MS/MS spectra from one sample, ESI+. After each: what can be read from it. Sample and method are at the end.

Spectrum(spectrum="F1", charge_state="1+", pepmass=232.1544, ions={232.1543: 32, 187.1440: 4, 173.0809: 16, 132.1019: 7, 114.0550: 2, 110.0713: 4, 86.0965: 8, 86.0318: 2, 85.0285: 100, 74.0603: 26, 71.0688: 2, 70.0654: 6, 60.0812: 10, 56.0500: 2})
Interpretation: Lipid: CAR 4:0 (C11H21NO4, [M+H]+). Observed at 0.9 min.
Annotated peaks: m/z 232.1543 C11H22NO4+ (precursor); m/z 173.0809 C8H13O4+ (C3H9N lost); m/z 132.1019 C6H14NO2+; m/z 86.0965 C5H12N+; m/z 85.0285 C4H5O2+; m/z 74.0603 C3H8NO+; m/z 70.0654 C4H8N+; m/z 60.0812 C3H10N+

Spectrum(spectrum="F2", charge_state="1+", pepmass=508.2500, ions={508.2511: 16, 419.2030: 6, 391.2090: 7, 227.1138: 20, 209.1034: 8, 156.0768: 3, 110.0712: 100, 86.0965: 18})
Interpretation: Ion C22H34N7O7+, likely [M+H]+ of C22H33N7O7; structure open. Observed at 1.0 min.
Possible structures for C22H33N7O7 [M+H]+ (probability): CCC(C)C(NC(=O)CNC(=O)C1CCC(=O)N1)C(=O)NC(Cc1cnc[nH]1)C(=O)NC(C)C(=O)O (in silico) (21%); other (79%)
Annotated peaks: m/z 508.2511 C22H34N7O7+ (precursor); m/z 419.2030 C19H27N6O5+ (C3H7NO2 lost); m/z 391.2090 C18H27N6O4+; m/z 227.1138 C9H15N4O3+; m/z 209.1034 C9H13N4O2+; m/z 110.0712 C5H8N3+; m/z 86.0965 C5H12N+

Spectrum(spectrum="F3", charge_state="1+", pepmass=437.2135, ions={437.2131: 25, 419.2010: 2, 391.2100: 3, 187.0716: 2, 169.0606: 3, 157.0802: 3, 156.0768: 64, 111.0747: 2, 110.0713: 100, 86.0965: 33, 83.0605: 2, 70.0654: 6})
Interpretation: Ion formula C19H29N6O6+; adduct and structure open. Likely class: Polypeptides. Observed at 1.0 min.
Annotated peaks: m/z 437.2131 C19H29N6O6+ (precursor); m/z 156.0768 C6H10N3O2+; m/z 110.0713 C5H8N3+; m/z 86.0965 C5H12N+; m/z 70.0654 C4H8N+

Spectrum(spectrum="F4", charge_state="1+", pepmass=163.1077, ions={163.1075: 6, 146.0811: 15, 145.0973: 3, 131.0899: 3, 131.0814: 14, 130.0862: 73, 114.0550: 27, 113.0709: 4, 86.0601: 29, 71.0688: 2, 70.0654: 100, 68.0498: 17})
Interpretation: Ion formula C6H15N2O3+; adduct and structure open. Observed at 1.0 min.
Annotated peaks: m/z 163.1075 C6H15N2O3+ (precursor); m/z 146.0811 C6H12NO3+ (NH3 lost); m/z 131.0814 C5H11N2O2+ (CH4O lost); m/z 114.0550 C5H8NO2+ (CH7NO lost); m/z 86.0601 C4H8NO+ (C2H7NO2 lost); m/z 70.0654 C4H8N+ (C2H7NO3 lost); m/z 68.0498 C4H6N+ (C2H9NO3 lost)

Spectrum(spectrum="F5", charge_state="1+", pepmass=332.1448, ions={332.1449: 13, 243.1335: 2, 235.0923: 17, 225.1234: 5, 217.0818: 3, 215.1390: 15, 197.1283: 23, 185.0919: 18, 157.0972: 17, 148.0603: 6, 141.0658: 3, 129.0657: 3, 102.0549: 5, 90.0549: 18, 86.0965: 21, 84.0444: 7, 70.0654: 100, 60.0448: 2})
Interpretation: Ion formula C13H22N3O7+; adduct and structure open. Observed at 1.0 min.
Annotated peaks: m/z 332.1449 C13H22N3O7+ (precursor); m/z 235.0923 C8H15N2O6+ (C5H7NO lost); m/z 225.1234 C11H17N2O3+; m/z 215.1390 C10H19N2O3+; m/z 197.1283 C10H17N2O2+; m/z 185.0919 C8H13N2O3+; m/z 157.0972 C7H13N2O2+; m/z 148.0603 C5H10NO4+; m/z 102.0549 C4H8NO2+; m/z 90.0549 C3H8NO2+; m/z 86.0965 C5H12N+; m/z 84.0444 C4H6NO+; m/z 70.0654 C4H8N+

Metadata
Source given for the study: food fermentation metagenome
MS platform: Q Exactive
Preparation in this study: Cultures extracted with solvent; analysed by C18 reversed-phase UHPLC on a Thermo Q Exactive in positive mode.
Method: C18 RP-UHPLC positive, Q Exactive
Title: cheese cultures - Jan 2018
Repository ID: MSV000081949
